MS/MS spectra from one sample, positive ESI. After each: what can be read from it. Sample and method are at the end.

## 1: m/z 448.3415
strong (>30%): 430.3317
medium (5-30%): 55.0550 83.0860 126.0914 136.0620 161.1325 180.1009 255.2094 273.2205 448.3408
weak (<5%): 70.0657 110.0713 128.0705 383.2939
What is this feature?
The ion is C27H46NO4+. Class: Steroids and steroid derivatives. Confidence 0.96. Eluted at 211 s.
Peak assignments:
- m/z 55.0550 C4H7+
- m/z 70.0657 C4H8N+
- m/z 83.0860 C6H11+
- m/z 126.0914 C7H12NO+
- m/z 128.0705 C6H10NO2+
- m/z 161.1325 C12H17+
- m/z 383.2939 C26H39O2+ (loss of CH7NO2)
- m/z 430.3317 C27H44NO3+ (loss of H2O)
- m/z 448.3408 C27H46NO4+ (precursor)

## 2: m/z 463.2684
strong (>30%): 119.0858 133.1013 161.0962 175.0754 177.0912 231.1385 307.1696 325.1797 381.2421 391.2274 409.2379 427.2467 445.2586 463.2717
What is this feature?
The ion is C26H39O7+. Confidence 0.91. Eluted at 203 s.
Peak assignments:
- m/z 119.0858 C9H11+
- m/z 133.1013 C10H13+
- m/z 161.0962 C11H13O+
- m/z 175.0754 C11H11O2+
- m/z 177.0912 C11H13O2+
- m/z 231.1385 C15H19O2+
- m/z 381.2421 C25H33O3+ (loss of CH6O4)
- m/z 391.2274 C26H31O3+ (loss of H8O4)
- m/z 409.2379 C26H33O4+ (loss of 3 H2O)
- m/z 427.2467 C26H35O5+ (loss of 2 H2O)
- m/z 445.2586 C26H37O6+ (loss of H2O)
- m/z 463.2717 C26H39O7+ (precursor)

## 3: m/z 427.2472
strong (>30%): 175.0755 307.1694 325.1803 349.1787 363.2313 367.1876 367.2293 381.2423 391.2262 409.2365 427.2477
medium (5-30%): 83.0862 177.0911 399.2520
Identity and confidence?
The ion is C26H35O5+. Confidence 1.00. May be an in-source fragment of scan 2. Eluted at 202 s.
Peak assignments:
- m/z 83.0862 C6H11+
- m/z 175.0755 C11H11O2+
- m/z 177.0911 C11H13O2+
- m/z 307.1694 C21H23O2+
- m/z 325.1803 C21H25O3+
- m/z 363.2313 C25H31O2+ (loss of CH2O2 + H2O)
- m/z 381.2423 C25H33O3+ (loss of CH2O2)
- m/z 391.2262 C26H31O3+ (loss of 2 H2O)
- m/z 399.2520 C25H35O4+ (loss of CO)
- m/z 409.2365 C26H33O4+ (loss of H2O)
- m/z 427.2477 C26H35O5+ (precursor)

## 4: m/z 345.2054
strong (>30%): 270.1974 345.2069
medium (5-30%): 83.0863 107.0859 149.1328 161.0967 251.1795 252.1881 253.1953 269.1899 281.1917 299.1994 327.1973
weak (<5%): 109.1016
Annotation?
The ion is C21H29O4+. Confidence 0.99. Eluted at 217 s.
Peak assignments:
- m/z 83.0863 C6H11+
- m/z 107.0859 C8H11+
- m/z 109.1016 C8H13+
- m/z 149.1328 C11H17+
- m/z 161.0967 C11H13O+
- m/z 251.1795 C19H23+ (loss of C2H6O4)
- m/z 252.1881 C19H24+•
- m/z 253.1953 C19H25+ (loss of C2H4O4)
- m/z 269.1899 C19H25O+ (loss of C2H4O3)
- m/z 270.1974 C19H26O+•
- m/z 327.1973 C21H27O3+ (loss of H2O)
- m/z 345.2069 C21H29O4+ (precursor)

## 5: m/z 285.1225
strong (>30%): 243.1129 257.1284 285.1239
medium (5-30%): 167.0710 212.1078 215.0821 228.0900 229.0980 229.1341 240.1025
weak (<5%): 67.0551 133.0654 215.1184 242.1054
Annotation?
The ion is C16H17N2O3+. Confidence 0.99. Eluted at 192 s.
Peak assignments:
- m/z 67.0551 C5H7+
- m/z 133.0654 C9H9O+
- m/z 167.0710 C9H11O3+
- m/z 212.1078 C14H14NO+ (loss of C2H3NO2)
- m/z 215.0821 C12H11N2O2+ (loss of C4H6O)
- m/z 215.1184 C13H15N2O+ (loss of C3H2O2)
- m/z 228.0900 C13H12N2O2+•
- m/z 229.0980 C13H13N2O2+ (loss of C3H4O)
- m/z 229.1341 C14H17N2O+ (loss of C2O2)
- m/z 240.1025 C15H14NO2+ (loss of CH3NO)
- m/z 243.1129 C14H15N2O2+ (loss of C2H2O)
- m/z 257.1284 C15H17N2O2+ (loss of CO)
- m/z 285.1239 C16H17N2O3+ (precursor)

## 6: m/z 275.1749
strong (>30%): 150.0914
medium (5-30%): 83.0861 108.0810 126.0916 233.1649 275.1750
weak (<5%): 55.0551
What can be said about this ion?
Tentative composition C16H23N2O2+. Confidence 0.73. Eluted at 195 s.
Peak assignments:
- m/z 83.0861 C6H11+
- m/z 108.0810 C7H10N+
- m/z 126.0916 C7H12NO+
- m/z 150.0914 C9H12NO+
- m/z 233.1649 C14H21N2O+ (loss of C2H2O)
- m/z 275.1750 C16H23N2O2+ (precursor)

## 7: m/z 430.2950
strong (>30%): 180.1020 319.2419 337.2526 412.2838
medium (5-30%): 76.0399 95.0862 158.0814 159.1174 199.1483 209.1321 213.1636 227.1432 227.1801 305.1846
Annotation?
The ion is C26H40NO4+. Class: Steroids and steroid derivatives. Confidence 1.00. Eluted at 234 s.
Peak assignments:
- m/z 76.0399 C2H6NO2+
- m/z 95.0862 C7H11+
- m/z 158.0814 C7H12NO3+
- m/z 159.1174 C12H15+
- m/z 180.1020 C10H14NO2+
- m/z 199.1483 C15H19+
- m/z 209.1321 C16H17+
- m/z 213.1636 C16H21+
- m/z 227.1432 C16H19O+
- m/z 227.1801 C17H23+
- m/z 319.2419 C24H31+
- m/z 337.2526 C24H33O+ (loss of C2H7NO3)
- m/z 412.2838 C26H38NO3+ (loss of H2O)

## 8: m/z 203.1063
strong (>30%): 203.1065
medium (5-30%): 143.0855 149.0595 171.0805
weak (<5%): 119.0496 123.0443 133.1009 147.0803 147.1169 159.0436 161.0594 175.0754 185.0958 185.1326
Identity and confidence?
The ion is best explained as C13H15O2+. Eluted at 197 s.
Peak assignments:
- m/z 119.0496 C8H7O+ (loss of C5H8O)
- m/z 123.0443 C7H7O2+ (loss of C6H8)
- m/z 133.1009 C10H13+ (loss of C3H2O2)
- m/z 143.0855 C11H11+ (loss of C2H4O2)
- m/z 147.0803 C10H11O+ (loss of C3H4O)
- m/z 147.1169 C11H15+ (loss of C2O2)
- m/z 149.0595 C9H9O2+ (loss of C4H6)
- m/z 159.0436 C10H7O2+ (loss of C3H8)
- m/z 161.0594 C10H9O2+ (loss of C3H6)
- m/z 171.0805 C12H11O+ (loss of CH4O)
- m/z 175.0754 C11H11O2+ (loss of C2H4)
- m/z 185.0958 C13H13O+ (loss of H2O)
- m/z 203.1065 C13H15O2+ (precursor)

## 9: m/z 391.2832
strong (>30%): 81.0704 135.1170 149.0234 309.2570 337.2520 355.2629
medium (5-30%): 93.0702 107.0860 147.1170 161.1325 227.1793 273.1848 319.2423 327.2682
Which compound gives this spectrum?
The ion is C24H39O4+. Confidence 1.00. Eluted at 228 s.
Peak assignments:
- m/z 81.0704 C6H9+
- m/z 93.0702 C7H9+
- m/z 107.0860 C8H11+
- m/z 135.1170 C10H15+
- m/z 147.1170 C11H15+
- m/z 149.0234 C8H5O3+
- m/z 161.1325 C12H17+
- m/z 227.1793 C17H23+
- m/z 273.1848 C18H25O2+
- m/z 309.2570 C23H33+ (loss of CH6O4)
- m/z 319.2423 C24H31+ (loss of H8O4)
- m/z 327.2682 C23H35O+ (loss of CH2O2 + H2O)
- m/z 337.2520 C24H33O+ (loss of 3 H2O)
- m/z 355.2629 C24H35O2+ (loss of 2 H2O)

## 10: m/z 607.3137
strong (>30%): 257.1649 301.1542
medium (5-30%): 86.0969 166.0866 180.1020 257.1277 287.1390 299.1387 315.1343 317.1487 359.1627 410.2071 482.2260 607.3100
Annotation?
C33H43N4O7+; most likely C33H42N4O7 as [M+H]+. No structure assigned. Confidence 0.92. Eluted at 206 s.
Peak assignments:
- m/z 86.0969 C5H12N+
- m/z 166.0866 C9H12NO2+
- m/z 180.1020 C10H14NO2+
- m/z 257.1649 C16H21N2O+
- m/z 287.1390 C16H19N2O3+
- m/z 299.1387 C17H19N2O3+
- m/z 301.1542 C17H21N2O3+
- m/z 315.1343 C17H19N2O4+
- m/z 317.1487 C14H23NO7+•
- m/z 410.2071 C23H28N3O4+
- m/z 607.3100 C33H43N4O7+ (precursor)

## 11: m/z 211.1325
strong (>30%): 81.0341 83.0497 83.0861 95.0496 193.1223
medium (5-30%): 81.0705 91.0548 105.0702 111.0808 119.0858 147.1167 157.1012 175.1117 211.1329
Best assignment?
The ion is C12H19O3+. Confidence 1.00. Eluted at 193 s.
Peak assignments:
- m/z 81.0341 C5H5O+
- m/z 81.0705 C6H9+
- m/z 83.0497 C5H7O+
- m/z 83.0861 C6H11+
- m/z 91.0548 C7H7+
- m/z 95.0496 C6H7O+
- m/z 105.0702 C8H9+
- m/z 111.0808 C7H11O+
- m/z 119.0858 C9H11+ (loss of C3H8O3)
- m/z 147.1167 C11H15+ (loss of CH2O2 + H2O)
- m/z 157.1012 C12H13+ (loss of 3 H2O)
- m/z 175.1117 C12H15O+ (loss of 2 H2O)
- m/z 193.1223 C12H17O2+ (loss of H2O)
- m/z 211.1329 C12H19O3+ (precursor)

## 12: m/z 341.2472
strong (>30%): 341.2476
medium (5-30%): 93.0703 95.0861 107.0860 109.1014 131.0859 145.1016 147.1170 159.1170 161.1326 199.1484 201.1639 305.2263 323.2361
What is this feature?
The ion is C23H33O2+. Confidence 0.99. Eluted at 218 s.
Peak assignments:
- m/z 93.0703 C7H9+
- m/z 95.0861 C7H11+
- m/z 107.0860 C8H11+
- m/z 109.1014 C8H13+
- m/z 131.0859 C10H11+
- m/z 145.1016 C11H13+
- m/z 147.1170 C11H15+
- m/z 159.1170 C12H15+
- m/z 161.1326 C12H17+
- m/z 199.1484 C15H19+
- m/z 201.1639 C15H21+
- m/z 305.2263 C23H29+ (loss of 2 H2O)
- m/z 323.2361 C23H31O+ (loss of H2O)
- m/z 341.2476 C23H33O2+ (precursor)

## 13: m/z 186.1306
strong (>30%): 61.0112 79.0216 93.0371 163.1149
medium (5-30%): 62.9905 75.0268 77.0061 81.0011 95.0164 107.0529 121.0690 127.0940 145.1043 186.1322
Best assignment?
Not annotated. Eluted at 222 s.

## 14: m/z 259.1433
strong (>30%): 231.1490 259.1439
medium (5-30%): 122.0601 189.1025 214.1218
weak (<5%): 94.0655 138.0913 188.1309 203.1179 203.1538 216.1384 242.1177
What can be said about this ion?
The ion is C15H19N2O2+. Confidence 1.00. Eluted at 227 s.
Peak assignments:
- m/z 122.0601 C7H8NO+
- m/z 138.0913 C8H12NO+
- m/z 189.1025 C11H13N2O+ (loss of C4H6O)
- m/z 203.1179 C12H15N2O+ (loss of C3H4O)
- m/z 203.1538 C13H19N2+ (loss of C2O2)
- m/z 216.1384 C14H18NO+ (loss of HNCO)
- m/z 231.1490 C14H19N2O+ (loss of CO)
- m/z 259.1439 C15H19N2O2+ (precursor)

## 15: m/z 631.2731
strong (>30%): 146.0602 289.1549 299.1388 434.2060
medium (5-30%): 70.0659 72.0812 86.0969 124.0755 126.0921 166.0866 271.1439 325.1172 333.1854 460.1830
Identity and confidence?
C34H39N4O8+; most likely C34H38N4O8 as [M+H]+. No structure assigned. Confidence 0.92. Eluted at 207 s.
Peak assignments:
- m/z 70.0659 C4H8N+
- m/z 72.0812 C4H10N+
- m/z 86.0969 C5H12N+
- m/z 124.0755 C7H10NO+
- m/z 126.0921 C7H12NO+
- m/z 146.0602 C9H8NO+
- m/z 166.0866 C9H12NO2+
- m/z 271.1439 C16H19N2O2+
- m/z 289.1549 C16H21N2O3+
- m/z 299.1388 C17H19N2O3+
- m/z 325.1172 C15H19NO7+•
- m/z 333.1854 C23H25O2+
- m/z 434.2060 C22H30N2O7+•
Possible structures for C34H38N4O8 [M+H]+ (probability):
- Brassica napus non-fluorescent chlorophyll catabolite 3, C=CC1=C(C)C(Cc2[nH]c(C3c4[nH]c(Cc5[nH]c(C=O)c(C)c5CCO)c(C)c4C(=O)C3C(=O)O)c(CCC(=O)O)c2C)NC1=O (0.44)
- none of these (0.56)

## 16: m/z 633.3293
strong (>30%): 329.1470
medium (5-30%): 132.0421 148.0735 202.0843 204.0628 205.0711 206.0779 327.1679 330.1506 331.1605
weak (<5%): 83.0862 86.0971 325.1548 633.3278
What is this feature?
Unknown. Eluted at 221 s.

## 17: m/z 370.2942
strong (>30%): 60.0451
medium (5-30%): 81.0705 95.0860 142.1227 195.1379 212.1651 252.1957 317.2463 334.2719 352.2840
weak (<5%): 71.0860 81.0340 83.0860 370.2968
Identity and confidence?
The ion is C21H40NO4+. Confidence 0.99. Eluted at 231 s.
Peak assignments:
- m/z 60.0451 C2H6NO+
- m/z 71.0860 C5H11+
- m/z 81.0340 C5H5O+
- m/z 81.0705 C6H9+
- m/z 83.0860 C6H11+
- m/z 95.0860 C7H11+
- m/z 142.1227 C8H16NO+
- m/z 195.1379 C12H19O2+
- m/z 212.1651 C12H22NO2+
- m/z 252.1957 C15H26NO2+
- m/z 352.2840 C21H38NO3+ (loss of H2O)
- m/z 370.2968 C21H40NO4+ (precursor)

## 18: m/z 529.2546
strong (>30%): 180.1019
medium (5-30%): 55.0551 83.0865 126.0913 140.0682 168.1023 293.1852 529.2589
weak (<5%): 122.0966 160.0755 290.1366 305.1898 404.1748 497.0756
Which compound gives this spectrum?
No annotation. Eluted at 214 s.

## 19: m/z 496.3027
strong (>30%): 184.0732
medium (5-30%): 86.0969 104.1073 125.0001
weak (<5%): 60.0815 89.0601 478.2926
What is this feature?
Lipid PC 15:0 (C23H46NO8P, [M+H]+); chains and positions are not fixed. Confidence 0.94. Eluted at 195 s.
Peak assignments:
- m/z 86.0969 C5H12N+
- m/z 104.1073 C5H14NO+
- m/z 125.0001 C2H6O4P+
- m/z 184.0732 C5H15NO4P+

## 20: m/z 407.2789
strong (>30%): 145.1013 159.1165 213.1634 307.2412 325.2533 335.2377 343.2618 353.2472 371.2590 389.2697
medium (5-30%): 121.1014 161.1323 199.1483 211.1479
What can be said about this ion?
C24H39O5+; most likely C24H38O5 as [M+H]+. No structure assigned. Confidence 0.98. Eluted at 214 s.
Peak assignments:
- m/z 121.1014 C9H13+
- m/z 145.1013 C11H13+
- m/z 159.1165 C12H15+
- m/z 161.1323 C12H17+
- m/z 199.1483 C15H19+
- m/z 211.1479 C16H19+
- m/z 213.1634 C16H21+
- m/z 307.2412 C23H31+
- m/z 325.2533 C23H33O+ (loss of CH6O4)
- m/z 335.2377 C24H31O+ (loss of H8O4)
- m/z 353.2472 C24H33O2+ (loss of 3 H2O)
- m/z 371.2590 C24H35O3+ (loss of 2 H2O)
- m/z 389.2697 C24H37O4+ (loss of H2O)
Possible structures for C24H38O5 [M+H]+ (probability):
- 3-alpha-7-beta-12-keto, CC(CCC(=O)O)C1CCC2C3C(O)CC4CC(O)CCC4(C)C3CC(=O)C12C (0.14)
- CC(CCC(=O)O)C1CCC2C3CCC4CC(O)CCC4(C)C3C(O)C(=O)C12C (0.11)
- 3alpha,9alpha-Dihydroxy-11-oxo-5beta-cholan-24-oic Acid, CC(CCC(=O)O)C1CCC2C3CCC4CC(O)CCC4(C)C3(O)C(=O)CC12C (0.05)
- CC(CCC(=O)O)C1CC(=O)C2C3CCC4CC(O)CCC4(C)C3CC(O)C12C (0.03)
- none of these (0.67)

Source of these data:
Organism: Homo sapiens
MS platform: Q Exactive
Sample metadata: treatment: anti-inflammatory diet; method: C18 reverse phase, ESI positive, Q Exactive; clinical group: rheumatoid arthritis; time: visit T1; extract: methanol-water (1:1); material: feces
Title: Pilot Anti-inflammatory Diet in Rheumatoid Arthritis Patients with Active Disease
Tags: rheumatoid arthritis, diet
Repository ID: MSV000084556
